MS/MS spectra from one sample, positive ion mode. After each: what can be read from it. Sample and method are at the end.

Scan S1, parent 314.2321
85.0289	100	C4H5O2+
137.0458	55
314.2325	40	C17H32NO4+ precursor
67.0549	19	C5H7+
81.0704	15	C6H9+
277.2159	14
69.0705	12	C5H9+
79.0548	12	C6H7+
93.0703	11	C7H9+
295.2263	11
91.0546	11	C7H7+
95.0859	10	C7H11+
55.0550	10	C4H7+
60.0815	10	C3H10N+
109.1014	7	C8H13+
255.1589	7	C14H23O4+ loss of C3H9N
105.0702	7	C8H9+
119.0856	6	C9H11+ loss of C8H21NO4
-> Lipid: CAR 10:1 (C17H31NO4, [M+H]+). Double-bond position and branching are not determined. Observed at 152 s.

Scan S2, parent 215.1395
154.1225	100	C9H16NO+ loss of CH3NO2
93.0703	100	C7H9+ loss of C3H10N2O3
137.0597	96	C8H9O2+ loss of C2H10N2O
67.0548	87	C5H7+ loss of C5H12N2O3
81.0704	83	C6H9+ loss of C4H10N2O3
95.0859	76	C7H11+ loss of C3H8N2O3
109.0650	73	C7H9O+ loss of C3H10N2O2
91.0546	73	C7H7+ loss of C3H12N2O3
69.0705	70	C5H9+ loss of C5H10N2O3
215.1400	66	C10H19N2O3+ precursor
151.0754	65	C9H11O2+ loss of CH8N2O
105.0702	65	C8H9+ loss of C2H10N2O3
79.0548	59	C6H7+ loss of C4H12N2O3
85.0289	56	C4H5O2+ loss of C6H14N2O
168.1381	49
137.0962	43	C9H13O+ loss of CH6N2O2
56.0502	43	C3H6N+ loss of C7H13NO3
55.0550	43	C4H7+ loss of C6H12N2O3
-> The ion is C10H19N2O3+. Observed at 133 s.

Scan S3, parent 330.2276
137.0458	100	C4H9O5+ loss of C13H23N
85.0289	53	C4H5O2+
330.2271	50	C17H32NO5+ precursor
109.1014	40	C8H13+
67.0549	26	C5H7+
127.1118	10	C8H15O+
60.0815	9	C3H10N+
81.0704	5	C6H9+
-> Fragments are those of a acylcarnitine. Mass fits CAR 10:1;O, C17H31NO5, as [M+H]+. Observed at 142 s.

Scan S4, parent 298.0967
136.0618	100	C5H6N5+ loss of C6H10O3S
70.0657	13
84.0813	11
298.0961	8	C11H16N5O3S+ precursor
61.0114	6	C2H5S+
-> Formula C11H15N5O3S, ion [M+H]+. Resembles 5'-methylthioadenosine (CSCC1OC(n2cnc3c(N)ncnc32)C(O)C1O) but not peak for peak; possibly an isomer. Observed at 89 s.

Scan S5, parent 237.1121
91.0546	100	C7H7+ loss of C6H10O4
79.0548	99	C6H7+ loss of C7H10O4
67.0548	87	C5H7+ loss of C8H10O4
173.0961	80	C12H13O+ loss of CH2O2 + H2O
117.0700	79	C9H9+ loss of C4H8O4
131.0856	79	C10H11+ loss of C3H6O4
105.0701	75	C8H9+ loss of C5H8O4
81.0704	73	C6H9+ loss of C7H8O4
93.0703	67	C7H9+ loss of C6H8O4
81.0340	62	C5H5O+ loss of C8H12O3
95.0495	54	C6H7O+ loss of C7H10O3
107.0493	53	C7H7O+ loss of C6H10O3
237.1091	47
121.0649	44	C8H9O+ loss of C5H8O3
109.0650	44	C7H9O+ loss of C6H8O3
129.0699	43	C10H9+ loss of C3H8O4
95.0859	42	C7H11+ loss of C6H6O4
135.0805	42	C9H11O+ loss of C4H6O3
-> The ion is C13H17O4+. Observed at 145 s.

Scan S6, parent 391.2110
391.2117	100	C22H31O6+ precursor
137.0457	95	C4H9O5+
149.0232	84	C8H5O3+
79.0548	80	C6H7+
91.0546	70	C7H7+
105.0702	67	C8H9+
107.0493	66	C7H7O+
81.0704	65	C6H9+
93.0703	58	C7H9+
67.0549	57	C5H7+
109.0650	54	C7H9O+
117.0701	47	C9H9+
131.0856	42	C10H11+
389.2491	41
81.0340	39	C5H5O+
129.0700	38	C10H9+
95.0497	37	C6H7O+
133.0649	34	C9H9O+
-> Precursor ion composition C22H31O6+; no structure assigned. Observed at 147 s.

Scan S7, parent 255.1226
67.0548	100	C5H7+ loss of C8H12O5
81.0704	98	C6H9+ loss of C7H10O5
91.0546	97	C7H7+ loss of C6H12O5
79.0547	91	C6H7+ loss of C7H12O5
131.0856	79	C10H11+ loss of C3H8O5
173.0960	75	C12H13O+ loss of CH6O4
93.0703	72	C7H9+ loss of C6H10O5
85.0288	70	C4H5O2+ loss of C9H14O3
105.0701	65	C8H9+ loss of C5H10O5
95.0858	64	C7H11+ loss of C6H8O5
117.0699	59	C9H9+ loss of C4H10O5
81.0340	51	C5H5O+ loss of C8H14O4
95.0495	51	C6H7O+ loss of C7H12O4
107.0858	48	C8H11+ loss of C5H8O5
69.0704	46	C5H9+ loss of C8H10O5
129.0699	45	C10H9+ loss of C3H10O5
107.0494	44	C7H7O+ loss of C6H12O4
55.0550	43	C4H7+
-> The ion is C13H19O5+. Another ion of the same compound would help confirm this. Observed at 145 s.

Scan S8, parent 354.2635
294.2425	100	C18H32NO2+ loss of C2H4O2
354.2639	87	C20H36NO4+ precursor
93.0703	64	C7H9+
79.0548	61	C6H7+
91.0547	57	C7H7+
81.0704	55	C6H9+
67.0549	51	C5H7+
55.0550	49	C4H7+
105.0702	39	C8H9+
69.0705	35	C5H9+
111.0443	31	C6H7O2+
83.0498	31	C5H7O+
276.2316	30	C18H30NO+ loss of C2H6O3
85.0289	29	C4H5O2+
95.0860	29	C7H11+
107.0858	29	C8H11+
119.0858	29	C9H11+
117.0700	27	C9H9+
-> The ion is C20H36NO4+. Observed at 149 s.

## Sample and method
Species: Mus musculus
MS platform: Q Exactive
Study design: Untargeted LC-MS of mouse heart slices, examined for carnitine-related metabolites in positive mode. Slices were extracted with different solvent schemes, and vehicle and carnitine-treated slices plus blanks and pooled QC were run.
Sample: method: C8 column, positive mode, Q Exactive; latitude and longitude as deposited: 35.19 N, 97.44 W; extract: methanol-water (1:1); material: heart slices
Dataset: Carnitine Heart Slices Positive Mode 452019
